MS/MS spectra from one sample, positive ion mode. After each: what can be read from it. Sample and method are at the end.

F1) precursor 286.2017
60.0813 11 C3H10N+
85.0286 100 C4H5O2+
86.0319 4
91.8898 3
97.1013 4 C7H13+
144.1023 2
227.1281 13 C12H19O4+ (loss of C3H9N)
286.2015 51 C15H28NO4+ (precursor)
ID: Ion formula C15H28NO4+; adduct and structure open. Class: Fatty Acyls. RT = 3.1 min

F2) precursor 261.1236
90.9767 8
107.0856 9 C8H11+
130.0657 23 C9H8N+
144.0811 100 C10H10N+
145.0847 13
146.0604 26 C9H8NO+
159.0919 72 C10H11N2+
163.1118 12 C11H15O+ (loss of C3H2N2O2)
169.0862 24 C9H13O3+ (loss of C5H4N2)
181.1229 10
188.0710 89 C11H10NO2+ (loss of C3H7NO)
189.0747 13
205.0977 23 C11H13N2O2+ (loss of C3H4O)
215.1182 40 C13H15N2O+ (loss of CH2O2)
227.1280 23
243.1123 10 C14H15N2O2+ (loss of H2O)
245.1387 26
261.1233 14 C14H17N2O3+ (precursor)
ID: Likely formula C14H16N2O3 ([M+H]+, ion C14H17N2O3+). Class: Carboxylic acids and derivatives. RT = 3.1 min.
Possible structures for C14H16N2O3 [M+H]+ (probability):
- 3-(1H-indol-3-yl)-2-(propanoylamino)propanoic acid, CCC(=O)NC(Cc1c[nH]c2ccccc12)C(=O)O (in silico) (0.12)
- something else (0.88)

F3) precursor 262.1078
91.0542 9 C7H7+
109.1015 4 C8H13+
111.0443 8 C6H7O2+
153.1276 3
156.0809 5 C11H10N+
163.1119 9 C11H15O+ (loss of C3HNO3)
173.0839 4
174.0916 3
181.1225 15
191.1069 13 C12H15O2+ (loss of C2HNO2)
192.1103 4
198.0921 2
198.1495 4
209.1174 6
216.1021 100 C13H14NO2+ (loss of CH2O2)
217.1055 12
227.1279 25
228.1314 3
ID: Likely formula C14H15NO4 ([M+H]+, ion C14H16NO4+). RT = 3.2 min

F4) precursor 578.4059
61.0289 10 C2H5O2+
70.0655 22 C4H8N+
85.0286 9 C4H5O2+
86.0965 8 C5H12N+
91.0391 8 C3H7O3+
91.8903 10
95.0856 7 C7H11+
114.0917 7 C6H12NO+
124.1126 11 C8H14N+
126.1281 10 C8H16N+
133.0861 9
145.1014 9 C11H13+
147.1172 19 C11H15+
159.1171 10 C12H15+
161.1326 40 C12H17+
255.2109 41 C19H27+
256.2134 8
578.4061 100 C33H56NO7+ (precursor)
ID: Likely formula C33H55NO7 ([M+H]+, ion C33H56NO7+). Class: Steroids and steroid derivatives. RT = 3.3 min.
Possible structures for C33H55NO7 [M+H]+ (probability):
- CC1CCC2(NC1)OC1CC3C4CCC5CC(OC6OC(CO)C(O)C(O)C6O)CCC5(C)C4CCC3(C)C1C2C (0.54)
- something else (0.46)

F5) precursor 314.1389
85.0286 3
92.0495 4
93.0700 3
108.0446 9 C6H6NO+
109.0480 3
121.0651 28 C8H9O+
122.0683 2
145.0287 27 C9H5O2+
156.0770 23
157.0804 8
158.0073 18
159.0106 5
177.0550 100 C10H9O3+
178.0584 9
220.0192 2
245.1035 4
246.1068 2
314.1389 18 C18H20NO4+ (precursor)
ID: Ion formula C18H20NO4+; adduct and structure open. Class: Phenols. RT = 3.3 min

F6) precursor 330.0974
85.0285 9 C4H5O2+
117.0336 4 C8H5O+
145.0287 38 C9H5O2+
146.0320 2
177.0549 100 C10H9O3+
178.0583 12
ID: Ion formula C17H16NO6+; adduct and structure open. RT = 3.4 min

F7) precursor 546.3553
95.0604 2
110.0715 72 C5H8N3+
111.0749 4
112.0871 2
156.0769 100 C6H10N3O2+
157.0801 6
227.1431 3
319.2421 3
337.2527 6 C24H33O+
492.3224 6 C30H42N3O3+ (loss of 3 H2O)
493.3262 2
510.3339 5 C30H44N3O4+ (loss of 2 H2O)
511.3384 2
528.3451 5 C30H46N3O5+ (loss of H2O)
546.3555 27 C30H48N3O6+ (precursor)
ID: Likely formula C30H47N3O6 ([M+H]+, ion C30H48N3O6+). RT = 3.5 min.
Possible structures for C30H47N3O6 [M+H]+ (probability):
- His-CA, CC(CCC(=O)NC(Cc1cnc[nH]1)C(=O)O)C1CCC2C3C(O)CC4CC(O)CCC4(C)C3CC(O)C12C (0.14)
- His-bMCA, CC(CCC(=O)NC(Cc1cnc[nH]1)C(=O)O)C1CCC2C3C(O)C(O)C4CC(O)CCC4(C)C3CCC12C (in silico) (0.08)
- something else (0.78)

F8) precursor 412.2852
76.0396 87 C2H6NO2+
81.0701 68 C6H9+
93.0700 34 C7H9+
105.0701 40 C8H9+
121.1014 30 C9H13+
131.0860 27 C10H11+
133.1018 42 C10H13+
145.1016 36 C11H13+
147.1172 30 C11H15+
158.0815 50 C7H12NO3+
159.1172 47 C12H15+
161.1326 90 C12H17+
173.1326 27 C13H17+
199.1488 100 C15H19+
213.1643 47 C16H21+
319.2422 37 C24H31+ (loss of C2H7NO3)
337.2529 59 C24H33O+ (loss of C2H5NO2)
412.2860 45 C26H38NO3+ (precursor)
ID: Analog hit: Glycoursodeoxycholic acid | CC(CCC(=O)NCC(=O)O)C1CCC2C3C(O)CC4CC(O)CCC4(C)C3CCC12C | [M+H-2H2O]+ | delta -2.0157 | -H2. (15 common, 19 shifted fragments) That gives C26H38NO3+. The scaffold is a hypothesis. RT = 3.5 min

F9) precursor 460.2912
79.0544 6 C6H7+
84.0446 44 C4H6NO+
90.9143 5
93.0700 5 C7H9+
95.0857 8 C7H11+
102.0550 20 C4H8NO2+
121.1013 6 C9H13+
130.0502 100 C5H8NO3+
131.0535 11
148.0039 7
148.0607 96 C5H10NO4+
185.9027 5
233.9626 7
277.2166 12 C18H29O2+
280.7678 5
285.0765 8
322.7032 7
409.3064 6
ID: Likely formula C23H41NO8 ([M+H]+, ion C23H42NO8+). RT = 3.5 min

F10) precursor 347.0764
80.9482 1
85.0285 2
91.8903 2
255.1121 1
286.0484 4 C15H10O6+•
289.0339 5 C14H9O7+ (loss of C3H6O)
290.0385 1
297.0394 7 C16H9O6+ (loss of CH6O2)
298.0435 1
311.2006 1
314.0424 16 C16H10O7+•
315.0460 6
317.0298 4 C15H9O8+ (loss of C2H6)
329.2104 2
331.0450 16 C16H11O8+ (loss of CH4)
332.0523 16 C16H12O8+•
333.0555 2
347.0765 100 C17H15O8+ (precursor)
ID: Level 3: C17H14O8 | [M+H]+ | Axillarin or isomer | COc1c(O)cc2oc(-c3ccc(O)c(O)c3)c(OC)c(=O)c2c1O. Class: Flavonoids. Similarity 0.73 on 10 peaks. RT = 3.6 min

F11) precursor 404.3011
60.0813 18 C3H10N+
67.0547 10 C5H7+
81.0701 24 C6H9+
83.0859 11 C6H11+
85.0286 71 C4H5O2+
91.8891 10
95.0857 27 C7H11+
97.1013 11 C7H13+
107.0856 8 C8H11+
109.1015 20 C8H13+
119.0859 9 C9H11+
123.1171 20 C9H15+
179.1796 10 C13H23+
189.1644 20 C14H21+
197.1901 13 C13H25O+
207.1749 11 C14H23O+
225.1858 10 C14H25O2+
404.3010 100 C21H42NO6+ (precursor)
ID: Level 3: CAR 14:0;O2 | C21H41NO6 | [M+H]+. RT = 3.7 min

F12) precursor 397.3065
57.0704 35 C4H9+
69.0703 35 C5H9+
70.0655 100 C4H8N+
71.0859 43 C5H11+
72.0812 79 C4H10N+
81.0702 51 C6H9+
85.0284 35 C4H5O2+
95.0858 34 C7H11+
97.0648 30 C6H9O+
109.1015 33 C8H13+
111.0444 31 C6H7O2+
121.1011 34 C9H13+
129.0547 40 C6H9O3+
135.1170 39 C10H15+
178.9299 26
229.0206 24
361.2854 38 C22H37N2O2+ (loss of 2 H2O)
379.2957 49 C22H39N2O3+ (loss of H2O)
ID: Ion formula C22H41N2O4+; adduct and structure open. RT = 3.7 min

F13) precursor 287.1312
90.9767 4
165.0699 3
166.0781 9
201.0472 100 C13H10Cl+ (*C(c1ccccc1)c1ccc(Cl)cc1)
202.0504 15
203.0442 20
ID: Best structure, with high confidence: 1-[(4-Chlorophenyl)phenylmethyl]piperazine, Clc1ccc(C(c2ccccc2)N2CCNCC2)cc1 (C17H19ClN2, [M+H]+). Class: Benzene and substituted derivatives. RT = 3.7 min.
Possible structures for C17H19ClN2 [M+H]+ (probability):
- 1-[(4-Chlorophenyl)phenylmethyl]piperazine, Clc1ccc(C(c2ccccc2)N2CCNCC2)cc1 (0.97)
- something else (0.03)

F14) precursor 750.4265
61.0288 4 C2H5O2+
85.0286 11 C4H5O2+
91.0391 9 C3H7O3+
97.0287 7 C5H5O2+
127.0393 6 C6H7O3+
145.0499 7 C6H9O4+
159.1170 5 C12H15+
163.0603 10 C6H11O5+
213.1642 7 C16H21+
241.1956 3
245.1535 6 C16H21O2+
319.2430 3
337.2532 4 C24H33O+
355.2635 100 C24H35O2+
356.2670 31
373.2740 59 C24H37O3+
374.2774 17
391.2846 4 C24H39O4+
ID: Likely formula C36H60O15 ([M+NH4]+, ion C36H64NO15+). Class: Steroids and steroid derivatives. RT = 3.8 min

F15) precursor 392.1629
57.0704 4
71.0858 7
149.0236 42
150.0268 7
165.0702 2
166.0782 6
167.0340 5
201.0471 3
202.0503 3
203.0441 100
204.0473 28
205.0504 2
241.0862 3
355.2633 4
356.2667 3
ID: No confident match or formula. RT = 3.8 min

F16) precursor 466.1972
110.0715 19 C5H8N3+
156.0769 8 C6H10N3O2+
163.0867 26 C9H11N2O+
189.1028 10 C11H13N2O+
225.1028 8 C14H13N2O+
239.1183 7 C15H15N2O+
271.1070 8
285.1236 33 C16H17N2O3+
297.1238 16 C17H17N2O3+
304.1178 50 C16H18NO5+
305.1216 11
319.1300 14 C16H19N2O5+
331.1295 7 C17H19N2O5+
343.1298 9 C18H19N2O5+
391.1504 8
392.1573 7
406.1761 27 C23H24N3O4+ (loss of C2H4O2)
466.1973 100 C25H28N3O6+ (precursor)
ID: Likely formula C25H27N3O6 ([M+H]+, ion C25H28N3O6+). Class: Tetrapyrroles and derivatives. RT = 3.8 min.
Possible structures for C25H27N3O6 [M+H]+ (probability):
- Uroerythrin, C=CC1=C(C)C(=O)N=C1C=c1[nH]c(=Cc2[nH]c(O)c(C)c2CCC(=O)O)c(CCC(=O)O)c1C (0.29)
- C=CC1=C(C)C(=Cc2[nH]c(C=C3NC(=O)C(C)=C3CCC(=O)O)c(CCC(=O)O)c2C)NC1=O (0.25)
- something else (0.46)

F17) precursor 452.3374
62.0605 70 C2H8NO+
81.0701 10 C6H9+
91.8898 9
133.1017 10 C10H13+
144.1022 26 C7H14NO2+
159.1169 11 C12H15+
199.1488 11 C15H19+
209.1329 13 C16H17+
213.1641 16 C16H21+
227.1435 12 C16H19O+
319.2420 19 C24H31+
320.2463 7
337.2528 32 C24H33O+
338.2552 7
398.3058 100 C26H40NO2+ (loss of 3 H2O)
399.3094 30
416.3160 17 C26H42NO3+ (loss of 2 H2O)
417.3185 9
ID: Likely formula C26H45NO5 ([M+H]+, ion C26H46NO5+). Class: Steroids and steroid derivatives. RT = 3.8 min

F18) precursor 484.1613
96.0808 2 C6H10N+
107.0493 4 C7H7O+ (*COc1ccccc1)
124.1124 7 C8H14N+
135.0808 4 C9H11O+ (*CCCOc1ccccc1)
140.1074 6 C8H14NO+
152.1435 2 C10H18N+
194.9939 2 C9H7OS2+ (*C(O)(c1cccs1)c1cccs1)
216.1385 12 C14H18NO+
244.1696 4 C16H22NO+
262.1803 100 C16H24NO2+
263.1838 15
412.2843 4
484.1613 46 C26H30NO4S2+ (precursor)
ID: [M]+, C26H30NO4S2, c1(C(O)(C(=O)OC2C[N+]3(CCCOc4ccccc4)CCC2CC3)c2cccs2)cccs1, Aclidinium [level 2]. Belongs to Organoheterocyclic compounds / Quinuclidines. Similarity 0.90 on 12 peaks. RT = 3.9 min

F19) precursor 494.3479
86.0602 83 C4H8NO+
87.0442 19 C4H7O2+
104.0707 84 C4H10NO2+
186.1129 33 C9H16NO3+
199.1485 11 C15H19+
209.1329 23 C16H17+
213.1640 17 C16H21+
227.1433 15 C16H19O+
227.1797 11 C17H23+
319.2423 30
320.2458 9
337.2527 51
338.2563 10
440.3162 100 C28H42NO3+ (loss of 3 H2O)
441.3196 32
458.3268 21 C28H44NO4+ (loss of 2 H2O)
459.3310 8
476.3377 12 C28H46NO5+ (loss of H2O)
ID: Likely formula C28H47NO6 ([M+H]+, ion C28H48NO6+). Class: Steroids and steroid derivatives. RT = 4.0 min

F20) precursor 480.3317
86.0966 10 C5H12N+
90.0551 54 C3H8NO2+
104.1071 100 C5H14NO+
121.1014 8 C9H13+
133.1016 9 C10H13+
148.0761 13 C9H10NO+
157.1016 8 C12H13+
172.0967 20 C8H14NO3+
184.0738 30 C9H12O4+•
209.1329 17 C16H17+
213.1645 12 C16H21+
227.1433 16 C16H19O+
319.2422 26 C24H31+
320.2449 8
337.2528 44 C24H33O+
426.3005 52 C27H40NO3+ (loss of 3 H2O)
427.3044 13
444.3115 8 C27H42NO4+ (loss of 2 H2O)
ID: Formula only (level 4): C27H45NO6, [M+H]+. RT = 4.0 min

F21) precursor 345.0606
55.0548 1
67.0546 1
81.0702 2
88.0394 2
93.0699 2
95.0856 1
109.1015 2
121.1012 1
123.0810 1
133.1015 1
163.1485 2
223.1696 1
273.0397 1
291.1957 1
330.0372 38 C16H10O8+•
330.0574 1
331.0408 5
345.0607 100 C17H13O8+ (precursor)
ID: Likely formula C17H12O8 ([M+H]+, ion C17H13O8+). RT = 4.0 min

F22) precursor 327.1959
81.0701 11 C6H9+
84.0808 12
85.0285 47 C4H5O2+
95.0856 15 C7H11+
130.0866 9
135.1177 7 C10H15+
185.1540 7 C11H21O2+
211.1124 7 C15H15O+
213.0916 6 C14H13O2+
235.1118 43
236.1156 8
238.0985 16 C16H14O2+•
253.1223 100 C17H17O2+ (loss of C4H10O)
254.1257 19
255.1021 7 C16H15O3+ (loss of C5H12)
291.1754 13 C21H23O+ (loss of 2 H2O)
309.1853 77 C21H25O2+ (loss of H2O)
310.1889 17
ID: Formula only (level 4): ion C21H27O3+; adduct uncertain. RT = 4.1 min

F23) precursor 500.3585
101.0598 6 C5H9O2+
107.0856 6 C8H11+
147.1171 6 C11H15+
159.1170 7 C12H15+
199.1486 7 C15H19+
209.1329 13 C16H17+
211.1485 8 C16H19+
213.1642 11 C16H21+
225.1639 6 C17H21+
227.1432 9 C16H19O+
319.2422 28
320.2456 8
337.2527 50 C24H33O+
338.2561 13
429.3001 100 C27H41O4+ (loss of H9NO3)
430.3034 30
447.3106 50 C27H43O5+ (loss of 2 H2O + NH3)
448.3142 18
ID: Likely formula C27H46O7 ([M+NH4]+, ion C27H50NO7+). Class: Steroids and steroid derivatives. RT = 4.1 min.
Possible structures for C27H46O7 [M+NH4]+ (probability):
- CC(CCC(=O)OCC(O)CO)C1CCC2C3C(O)CC4CC(O)CCC4(C)C3CC(O)C12C (in silico) (0.09)
- CC(CCC(=O)OC(CO)CO)C1CCC2C3C(O)CC4CC(O)CCC4(C)C3CC(O)C12C (in silico) (0.03)
- something else (0.88)

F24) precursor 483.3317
101.0599 12 C5H9O2+
145.1014 10 C11H13+
147.1170 9 C11H15+
159.1169 12 C12H15+
199.1486 10 C15H19+
209.1328 22 C16H17+
211.1484 12 C16H19+
213.1641 19 C16H21+
225.1638 10 C17H21+
227.1430 11 C16H19O+
319.2422 34 C24H31+
320.2459 9
337.2527 52 C24H33O+
338.2562 16
429.3001 100 C27H41O4+ (loss of 3 H2O)
430.3035 37
447.3109 31 C27H43O5+ (loss of 2 H2O)
448.3138 9
ID: Likely formula C27H46O7 ([M+H]+, ion C27H47O7+). Class: Steroids and steroid derivatives. RT = 4.1 min.
Possible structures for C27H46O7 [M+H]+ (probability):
- CC(CCC(=O)OCC(O)CO)C1CCC2C3C(O)CC4CC(O)CCC4(C)C3CC(O)C12C (in silico) (0.15)
- CC(CCC(=O)OC(CO)CO)C1CCC2C3C(O)CC4CC(O)CCC4(C)C3CC(O)C12C (in silico) (0.05)
- something else (0.80)

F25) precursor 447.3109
93.0700 20 C7H9+
95.0857 20 C7H11+
101.0599 16 C5H9O2+
107.0856 21 C8H11+
133.1013 22 C10H13+
159.1170 17 C12H15+
199.1486 16 C15H19+
209.1328 31 C16H17+
211.1488 17 C16H19+
213.1644 20 C16H21+
225.1640 18 C17H21+
227.1434 17 C16H19O+
319.2423 52 C24H31+
320.2452 22
337.2527 79 C24H33O+
338.2566 30
429.3003 100 C27H41O4+ (loss of H2O)
430.3030 28
ID: Ion formula C27H43O5+; adduct and structure open. Possibly an in-source product of F23. RT = 4.1 min

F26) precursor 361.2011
67.0547 12 C5H7+
81.0701 13 C6H9+
90.9767 11
95.0856 39 C7H11+
107.0856 12 C8H11+
109.1014 11 C8H13+
133.1017 40 C10H13+
177.0913 15 C11H13O2+
205.0860 29 C12H13O3+
223.0967 43 C12H15O4+
231.1019 12 C14H15O3+
247.0962 12 C14H15O4+
261.1124 12 C15H17O4+
283.1330 15 C18H19O3+ (loss of C3H10O2)
287.1279 17 C17H19O4+ (loss of C4H10O)
325.1802 29 C21H25O3+ (loss of 2 H2O)
343.1906 100 C21H27O4+ (loss of H2O)
344.1940 20
ID: Ion formula C21H29O5+; adduct and structure open. RT = 4.1 min

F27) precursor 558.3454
81.0701 23 C6H9+
95.0856 23 C7H11+
109.1013 24 C8H13+
126.0223 100 C2H8NO3S+
145.1016 50 C11H13+
147.1171 21 C11H15+
159.1169 43 C12H15+
171.1171 22 C13H15+
213.1640 23 C16H21+
227.1796 31 C17H23+
241.1955 22 C18H25+
250.1108 23 C10H20NO4S+
253.1948 30 C19H25+
355.2637 24
379.2998 60 C27H39O+
380.3036 22
504.3142 77 C29H46NO4S+ (loss of 3 H2O)
505.3170 37
ID: Likely formula C29H51NO7S ([M+H]+, ion C29H52NO7S+). Class: Steroids and steroid derivatives. RT = 4.2 min

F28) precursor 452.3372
81.0701 9 C6H9+
93.0700 5 C7H9+
105.0700 5 C8H9+
107.0857 5 C8H11+
109.1014 7 C8H13+
121.1016 5 C9H13+
131.0858 5 C10H11+
133.1015 6 C10H13+
145.1016 6 C11H13+
157.1012 7 C12H13+
252.1878 6
253.1946 7
353.2477 100 C24H33O2+ (loss of C2H13NO3)
354.2511 34
371.2583 27 C24H35O3+ (loss of C2H11NO2)
372.2620 7
381.3151 8
399.3263 7
ID: Ion formula C26H46NO5+; adduct and structure open. Class: Steroids and steroid derivatives. RT = 4.2 min

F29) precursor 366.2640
60.0813 18 C3H10N+
67.0546 6 C5H7+
79.0544 4 C6H7+
81.0701 8 C6H9+
85.0286 100 C4H5O2+
86.0319 4
93.0699 7 C7H9+
95.0856 10 C7H11+
107.0857 4 C8H11+
109.1014 7 C8H13+
121.1015 7 C9H13+
131.0860 3
144.1023 3
145.1014 3
157.0495 5 C7H9O4+
163.1482 4 C12H19+
187.1488 4 C14H19+
366.2640 58 C21H36NO4+ (precursor)
ID: Ion formula C21H36NO4+; adduct and structure open. Class: Fatty Acyls. RT = 4.2 min

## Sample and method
Source: Homo sapiens
Instrument: Q Exactive
Preparation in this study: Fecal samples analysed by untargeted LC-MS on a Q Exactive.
Clinical group: inflammatory bowel disease
Material: feces
Project: IBD Stool Samples Metabolomics
Tags: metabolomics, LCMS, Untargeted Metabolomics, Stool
